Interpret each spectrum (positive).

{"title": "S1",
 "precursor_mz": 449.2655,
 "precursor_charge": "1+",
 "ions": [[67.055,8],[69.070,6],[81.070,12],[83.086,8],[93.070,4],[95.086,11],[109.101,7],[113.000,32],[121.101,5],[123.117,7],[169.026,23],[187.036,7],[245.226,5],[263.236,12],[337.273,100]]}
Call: Likely formula C22H41O7P ([M+H]+, ion C22H42O7P+). Likely class: Glycerophospholipids. Retention time: 6.6 min.
Peaks: 67.055 C5H7+ | 69.070 C5H9+ | 81.070 C6H9+ | 83.086 C6H11+ | 93.070 C7H9+ | 95.086 C7H11+ | 109.101 C8H13+ | 113.000 CH6O4P+ | 121.101 C9H13+ | 123.117 C9H15+ | 169.026 C4H10O5P+ | 187.036 C4H12O6P+ | 245.226 C18H29+ | 263.236 C18H31O+ | 337.273 C21H37O3+
Possible structures for C22H41O7P [M+H]+ (probability): CCCCCC=CCC=CCCCCCCCC(=O)OCC(O)COP(=O)(O)OC, p=44% | CCCCCC=CCC=CCCCCCCCC(=O)OC(CO)COP(=O)(O)OC (in silico), p=5% | not listed, p=51%

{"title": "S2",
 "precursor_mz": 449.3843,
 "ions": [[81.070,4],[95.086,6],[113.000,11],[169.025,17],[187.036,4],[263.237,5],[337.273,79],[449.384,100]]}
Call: Unknown. Retention time: 6.7 min.

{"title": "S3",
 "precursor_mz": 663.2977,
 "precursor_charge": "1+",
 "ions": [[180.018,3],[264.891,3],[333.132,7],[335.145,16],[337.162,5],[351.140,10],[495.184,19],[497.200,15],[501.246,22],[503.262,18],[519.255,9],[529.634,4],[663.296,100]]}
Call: Likely formula C32H48O13 ([M+Na]+, ion C32H48NaO13+). Retention time: 6.7 min.
Peaks: 335.145 C16H24NaO6+ | 337.162 C16H26NaO6+ | 351.140 C16H24NaO7+ | 501.246 C26H38NaO8+ | 519.255 C26H40NaO9+ | 663.296 precursor

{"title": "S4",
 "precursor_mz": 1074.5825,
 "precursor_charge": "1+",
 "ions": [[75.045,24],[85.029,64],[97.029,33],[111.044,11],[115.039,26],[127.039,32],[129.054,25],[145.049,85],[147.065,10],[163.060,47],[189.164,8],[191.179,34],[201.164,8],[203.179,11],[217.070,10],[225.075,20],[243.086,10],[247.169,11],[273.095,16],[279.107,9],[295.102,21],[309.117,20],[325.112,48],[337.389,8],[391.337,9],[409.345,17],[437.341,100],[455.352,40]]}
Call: Likely formula C53H84O21 ([M+NH4]+, ion C53H88NO21+). Retention time: 6.7 min.
Peaks: 75.045 C3H7O2+ | 85.029 C4H5O2+ | 97.029 C5H5O2+ | 111.044 C6H7O2+ | 115.039 C5H7O3+ | 127.039 C6H7O3+ | 129.054 C6H9O3+ | 145.049 C6H9O4+ | 147.065 C6H11O4+ | 163.060 C6H11O5+ | 189.164 C14H21+ | 191.179 C14H23+ | 201.164 C15H21+ | 203.179 C15H23+ | 217.070 C9H13O6+ | 225.075 C11H13O5+ | 243.086 C11H15O6+ | 247.169 C16H23O2+ | 279.107 C11H19O8+ | 295.102 C11H19O9+ | 309.117 C12H21O9+ | 325.112 C12H21O10+ | 391.337 C29H43+ | 409.345 C29H45O+ | 437.341 C30H45O2+ | 455.352 C30H47O3+

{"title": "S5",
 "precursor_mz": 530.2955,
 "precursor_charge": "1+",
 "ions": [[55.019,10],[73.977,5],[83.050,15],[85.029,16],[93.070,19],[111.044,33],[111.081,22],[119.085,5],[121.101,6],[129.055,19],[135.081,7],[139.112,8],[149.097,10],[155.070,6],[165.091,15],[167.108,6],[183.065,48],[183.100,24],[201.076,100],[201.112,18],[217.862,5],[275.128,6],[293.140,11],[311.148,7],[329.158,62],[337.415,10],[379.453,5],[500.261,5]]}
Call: Likely formula C26H40O10 ([M+NH4]+, ion C26H44NO10+). Retention time: 6.9 min.
Peaks: 83.050 C5H7O+ | 85.029 C4H5O2+ | 93.070 C7H9+ | 111.044 C6H7O2+ | 111.081 C7H11O+ | 119.085 C9H11+ | 121.101 C9H13+ | 129.055 C6H9O3+ | 135.081 C9H11O+ | 139.112 C9H15O+ | 149.097 C10H13O+ | 155.070 C8H11O3+ | 165.091 C10H13O2+ | 183.065 C9H11O4+ | 183.100 C10H15O3+ | 201.076 C9H13O5+ | 201.112 C10H17O4+ | 275.128 C16H19O4+ | 311.148 C16H23O6+ | 329.158 C16H25O7+

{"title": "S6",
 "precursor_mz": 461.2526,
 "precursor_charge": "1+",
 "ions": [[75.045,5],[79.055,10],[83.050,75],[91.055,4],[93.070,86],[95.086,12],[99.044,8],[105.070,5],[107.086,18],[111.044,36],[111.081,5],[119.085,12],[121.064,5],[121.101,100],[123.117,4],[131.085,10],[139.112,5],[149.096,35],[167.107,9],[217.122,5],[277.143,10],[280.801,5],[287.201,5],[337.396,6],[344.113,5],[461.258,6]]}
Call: The ion is C26H37O7+. Retention time: 6.9 min.
Peaks: 75.045 C3H7O2+ | 79.055 C6H7+ | 83.050 C5H7O+ | 91.055 C7H7+ | 93.070 C7H9+ | 95.086 C7H11+ | 99.044 C5H7O2+ | 105.070 C8H9+ | 107.086 C8H11+ | 111.044 C6H7O2+ | 111.081 C7H11O+ | 119.085 C9H11+ | 121.064 C8H9O+ | 121.101 C9H13+ | 123.117 C9H15+ | 131.085 C10H11+ | 139.112 C9H15O+ | 149.096 C10H13O+ | 167.107 C10H15O2+ | 217.122 C14H17O2+ | 277.143 C16H21O4+ | 287.201 C19H27O2+ | 461.258 precursor

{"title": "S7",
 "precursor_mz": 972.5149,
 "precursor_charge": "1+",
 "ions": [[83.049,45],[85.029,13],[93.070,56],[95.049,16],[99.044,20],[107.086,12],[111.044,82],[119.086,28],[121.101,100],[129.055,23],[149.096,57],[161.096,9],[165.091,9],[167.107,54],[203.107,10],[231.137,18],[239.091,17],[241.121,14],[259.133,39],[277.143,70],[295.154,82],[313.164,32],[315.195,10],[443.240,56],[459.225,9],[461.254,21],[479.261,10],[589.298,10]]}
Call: Likely formula C48H74O19 ([M+NH4]+, ion C48H78NO19+). Retention time: 6.9 min.
Peaks: 83.049 C5H7O+ | 85.029 C4H5O2+ | 93.070 C7H9+ | 95.049 C6H7O+ | 99.044 C5H7O2+ | 107.086 C8H11+ | 111.044 C6H7O2+ | 119.086 C9H11+ | 121.101 C9H13+ | 129.055 C6H9O3+ | 149.096 C10H13O+ | 161.096 C11H13O+ | 165.091 C10H13O2+ | 167.107 C10H15O2+ | 203.107 C13H15O2+ | 231.137 C15H19O2+ | 239.091 C12H15O5+ | 241.121 C16H17O2+ | 259.133 C16H19O3+ | 277.143 C16H21O4+ | 295.154 C16H23O5+ | 313.164 C16H25O6+ | 315.195 C20H27O3+ | 461.254 C26H37O7+ | 589.298 C32H45O10+

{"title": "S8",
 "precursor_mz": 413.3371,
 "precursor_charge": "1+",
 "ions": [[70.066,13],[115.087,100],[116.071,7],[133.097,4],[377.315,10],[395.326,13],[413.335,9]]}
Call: Likely formula C23H44N2O4 ([M+H]+, ion C23H45N2O4+). Retention time: 7.1 min.
Peaks: 70.066 C4H8N+ | 115.087 C5H11N2O+ | 116.071 C5H10NO2+ | 133.097 C5H13N2O2+ | 377.315 C23H41N2O2+ (loss of 2 H2O) | 395.326 C23H43N2O3+ (loss of H2O) | 413.335 precursor

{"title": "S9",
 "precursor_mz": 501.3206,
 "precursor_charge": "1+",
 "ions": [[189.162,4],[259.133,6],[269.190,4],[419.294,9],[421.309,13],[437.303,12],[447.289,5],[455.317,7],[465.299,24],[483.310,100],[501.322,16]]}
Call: The ion is C30H45O6+. Retention time: 7.1 min.
Peaks: 259.133 C16H19O3+ | 269.190 C19H25O+ | 419.294 C29H39O2+ (loss of CH6O4) | 421.309 C29H41O2+ (loss of CH4O4) | 437.303 C29H41O3+ (loss of CH2O2 + H2O) | 447.289 C30H39O3+ (loss of 3 H2O) | 455.317 C29H43O4+ (loss of CH2O2) | 465.299 C30H41O4+ (loss of 2 H2O) | 483.310 C30H43O5+ (loss of H2O) | 501.322 precursor

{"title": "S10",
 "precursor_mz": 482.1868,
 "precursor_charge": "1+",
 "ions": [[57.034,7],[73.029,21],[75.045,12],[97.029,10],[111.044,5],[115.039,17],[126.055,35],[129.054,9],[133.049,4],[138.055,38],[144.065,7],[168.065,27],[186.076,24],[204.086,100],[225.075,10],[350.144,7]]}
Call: The ion is C19H32NO13+. Retention time: 7.2 min.
Peaks: 57.034 C3H5O+ | 73.029 C3H5O2+ | 75.045 C3H7O2+ | 97.029 C5H5O2+ | 111.044 C6H7O2+ | 115.039 C5H7O3+ | 126.055 C6H8NO2+ | 129.054 C6H9O3+ | 133.049 C5H9O4+ | 138.055 C7H8NO2+ | 144.065 C6H10NO3+ | 168.065 C8H10NO3+ | 186.076 C8H12NO4+ | 204.086 C8H14NO5+ | 225.075 C11H13O5+ | 350.144 C14H24NO9+

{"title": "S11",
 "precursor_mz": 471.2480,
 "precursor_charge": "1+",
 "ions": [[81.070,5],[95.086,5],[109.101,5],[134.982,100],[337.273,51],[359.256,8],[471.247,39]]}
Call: Likely formula C22H41O7P ([M+Na]+, ion C22H41NaO7P+). Likely class: Glycerophospholipids. Retention time: 7.2 min.
Peaks: 81.070 C6H9+ | 95.086 C7H11+ | 109.101 C8H13+ | 134.982 CH5NaO4P+ | 337.273 C21H37O3+ | 359.256 C21H36NaO3+ | 471.247 precursor
Possible structures for C22H41O7P [M+Na]+ (probability): CCCCCC=CCC=CCCCCCCCC(=O)OCC(O)COP(=O)(O)OC, p=43% | CCCCCC=CCC=CCCCCCCCC(=O)OC(CO)COP(=O)(O)OC (in silico), p=6% | not listed, p=51%

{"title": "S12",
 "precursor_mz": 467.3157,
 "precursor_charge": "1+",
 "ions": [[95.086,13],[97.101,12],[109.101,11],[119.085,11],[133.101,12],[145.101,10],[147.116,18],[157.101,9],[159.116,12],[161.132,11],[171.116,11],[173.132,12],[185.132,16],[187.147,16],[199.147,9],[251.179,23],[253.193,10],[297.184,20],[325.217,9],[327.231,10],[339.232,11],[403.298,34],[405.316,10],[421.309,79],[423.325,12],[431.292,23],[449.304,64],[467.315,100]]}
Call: The ion is C30H43O4+. Retention time: 7.3 min.
Peaks: 95.086 C7H11+ | 97.101 C7H13+ | 109.101 C8H13+ | 119.085 C9H11+ | 133.101 C10H13+ | 145.101 C11H13+ | 147.116 C11H15+ | 157.101 C12H13+ | 159.116 C12H15+ | 161.132 C12H17+ | 171.116 C13H15+ | 173.132 C13H17+ | 185.132 C14H17+ | 187.147 C14H19+ | 199.147 C15H19+ | 251.179 C19H23+ | 297.184 C20H25O2+ | 325.217 C22H29O2+ | 327.231 C22H31O2+ | 339.232 C23H31O2+ | 403.298 C29H39O+ (loss of CH2O2 + H2O) | 405.316 C29H41O+ (loss of CH2O3) | 421.309 C29H41O2+ (loss of CH2O2) | 423.325 C29H43O2+ (loss of CO2) | 431.292 C30H39O2+ (loss of 2 H2O) | 449.304 C30H41O3+ (loss of H2O) | 467.315 precursor

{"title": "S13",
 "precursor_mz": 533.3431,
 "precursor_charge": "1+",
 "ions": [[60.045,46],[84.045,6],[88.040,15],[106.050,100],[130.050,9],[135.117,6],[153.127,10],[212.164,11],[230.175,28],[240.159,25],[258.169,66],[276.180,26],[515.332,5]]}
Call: Likely formula C26H48N2O9 ([M+H]+, ion C26H49N2O9+). Likely class: Peptidomimetics. Retention time: 7.5 min.
Peaks: 60.045 C2H6NO+ | 84.045 C4H6NO+ | 88.040 C3H6NO2+ | 106.050 C3H8NO3+ | 130.050 C5H8NO3+ | 135.117 C10H15+ | 153.127 C10H17O+ | 212.164 C12H22NO2+ | 230.175 C12H24NO3+ | 240.159 C13H22NO3+ | 258.169 C13H24NO4+ | 276.180 C13H26NO5+ | 515.332 C26H47N2O8+ (loss of H2O)
Possible structures for C26H48N2O9 [M+H]+ (probability): CCCCCCCC(O)CC(=O)NC(CO)C(=O)OC(CCCCCCC)CC(=O)NC(CO)C(=O)O (in silico), p=12% | CC(C)CCCCC(O)CC(=O)NC(CO)C(=O)OC(CCCCC(C)C)CC(=O)NC(CO)C(=O)O (in silico), p=5% | not listed, p=83%

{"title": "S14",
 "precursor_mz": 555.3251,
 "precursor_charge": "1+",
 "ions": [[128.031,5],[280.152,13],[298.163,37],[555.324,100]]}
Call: The ion is C26H48N2NaO9+. Retention time: 7.5 min.
Peaks: 128.031 C3H7NNaO3+ | 280.152 C13H23NNaO4+ | 298.163 C13H25NNaO5+ | 555.324 precursor

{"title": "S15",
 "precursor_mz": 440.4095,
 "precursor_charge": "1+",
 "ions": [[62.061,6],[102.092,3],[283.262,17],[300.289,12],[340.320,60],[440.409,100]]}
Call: Likely formula C27H53NO3 ([M+H]+, ion C27H54NO3+). Likely class: Fatty Acyls. Retention time: 7.5 min.
Peaks: 62.061 C2H8NO+ | 102.092 C5H12NO+ | 283.262 C18H35O2+ | 300.289 C18H38NO2+ | 340.320 C21H42NO2+ | 440.409 precursor
Possible structures for C27H53NO3 [M+H]+ (probability): CCCCCCCCCCCCCCCC(=O)OCCN1C(C)(C)CC(O)CC1(C)C (in silico), p=20% | not listed, p=80%

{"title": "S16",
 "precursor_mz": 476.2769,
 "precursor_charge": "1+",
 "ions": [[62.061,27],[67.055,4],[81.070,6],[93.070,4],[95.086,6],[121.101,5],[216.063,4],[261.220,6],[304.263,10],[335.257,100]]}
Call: Lipid: LPE 18:3 (C23H42NO7P, [M+H]+). The chain is known only by its carbons and double bonds. Retention time: 7.5 min.
Peaks: 62.061 C2H8NO+ | 67.055 C5H7+ | 81.070 C6H9+ | 93.070 C7H9+ | 95.086 C7H11+ | 121.101 C9H13+ | 216.063 C5H15NO6P+ | 261.220 C18H29O+ | 304.263 C20H34NO+ | 335.257 C21H35O3+

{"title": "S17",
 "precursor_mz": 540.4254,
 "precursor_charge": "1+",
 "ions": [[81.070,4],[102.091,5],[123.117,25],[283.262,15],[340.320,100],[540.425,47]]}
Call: The ion is C31H58NO6+. Retention time: 7.6 min.
Peaks: 81.070 C6H9+ | 102.091 C5H12NO+ | 123.117 C9H15+ | 283.262 C18H35O2+ | 340.320 C21H42NO2+ | 540.425 precursor

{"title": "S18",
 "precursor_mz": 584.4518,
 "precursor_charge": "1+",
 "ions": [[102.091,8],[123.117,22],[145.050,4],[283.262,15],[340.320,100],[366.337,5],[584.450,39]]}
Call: Likely formula C33H61NO7 ([M+H]+, ion C33H62NO7+). Likely class: Fatty Acyls. Retention time: 7.6 min.
Peaks: 102.091 C5H12NO+ | 123.117 C9H15+ | 145.050 C6H9O4+ | 283.262 C18H35O2+ | 340.320 C21H42NO2+ | 366.337 C23H44NO2+ | 584.450 precursor
Possible structures for C33H61NO7 [M+H]+ (probability): CCCCCCCCCCCCCCCC(=O)OCCN1C(C)(C)CC(OC(=O)CCC(=O)OCCO)CC1(C)C (in silico), p=19% | not listed, p=81%

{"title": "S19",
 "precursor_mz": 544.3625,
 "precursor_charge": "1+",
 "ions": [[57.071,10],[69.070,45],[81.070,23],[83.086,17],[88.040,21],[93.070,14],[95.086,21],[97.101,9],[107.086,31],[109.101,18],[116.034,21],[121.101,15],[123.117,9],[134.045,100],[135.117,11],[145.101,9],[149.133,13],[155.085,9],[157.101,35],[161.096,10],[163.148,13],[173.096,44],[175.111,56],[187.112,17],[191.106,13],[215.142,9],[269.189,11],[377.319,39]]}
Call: Likely formula C32H49NO6 ([M+H]+, ion C32H50NO6+). Retention time: 7.6 min.
Peaks: 57.071 C4H9+ | 69.070 C5H9+ | 81.070 C6H9+ | 83.086 C6H11+ | 88.040 C3H6NO2+ | 93.070 C7H9+ | 95.086 C7H11+ | 97.101 C7H13+ | 107.086 C8H11+ | 109.101 C8H13+ | 116.034 C4H6NO3+ | 121.101 C9H13+ | 123.117 C9H15+ | 134.045 C4H8NO4+ | 135.117 C10H15+ | 145.101 C11H13+ | 149.133 C11H17+ | 155.085 C12H11+ | 157.101 C12H13+ | 161.096 C11H13O+ | 163.148 C12H19+ | 173.096 C12H13O+ | 175.111 C12H15O+ | 187.112 C13H15O+ | 191.106 C12H15O2+ | 215.142 C15H19O+ | 269.189 C19H25O+ | 377.319 C28H41+

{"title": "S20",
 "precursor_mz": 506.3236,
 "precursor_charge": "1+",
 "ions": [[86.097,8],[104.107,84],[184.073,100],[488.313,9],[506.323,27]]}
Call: [M+H]+ of LPC 17:2, C25H48NO7P (rule-based lipid annotation). Retention time: 7.7 min.
Peaks: 86.097 C5H12N+ | 104.107 C5H14NO+ | 184.073 C5H15NO4P+ | 488.313 C25H47NO6P+ (loss of H2O) | 506.323 precursor

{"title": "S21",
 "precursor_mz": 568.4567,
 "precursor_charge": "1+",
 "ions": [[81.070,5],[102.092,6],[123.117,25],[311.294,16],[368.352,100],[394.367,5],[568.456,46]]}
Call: Likely formula C33H61NO6 ([M+H]+, ion C33H62NO6+). Likely class: Fatty Acyls. Retention time: 7.7 min.
Peaks: 81.070 C6H9+ | 102.092 C5H12NO+ | 123.117 C9H15+ | 311.294 C20H39O2+ | 368.352 C23H46NO2+ | 394.367 C25H48NO2+ | 568.456 precursor
Possible structures for C33H61NO6 [M+H]+ (probability): CCCCCCCCCCCCCCCCCC(=O)OCCN1C(C)(C)CC(OC(=O)CCC(=O)O)CC1(C)C (in silico), p=22% | not listed, p=78%

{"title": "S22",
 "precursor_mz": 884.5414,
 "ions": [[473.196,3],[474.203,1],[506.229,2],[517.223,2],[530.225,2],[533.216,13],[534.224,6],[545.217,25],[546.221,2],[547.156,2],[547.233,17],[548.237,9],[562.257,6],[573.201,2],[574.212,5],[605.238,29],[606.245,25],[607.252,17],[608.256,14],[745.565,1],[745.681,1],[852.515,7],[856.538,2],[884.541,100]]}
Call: Unknown. Retention time: 8.1 min.

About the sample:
Organism or sample type: Albizia julibrissin
MS platform: Orbitrap Fusion
Material: stem
Setting: botanical garden, adult live plants
Title: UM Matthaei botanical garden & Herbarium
Tags: Plant peptides
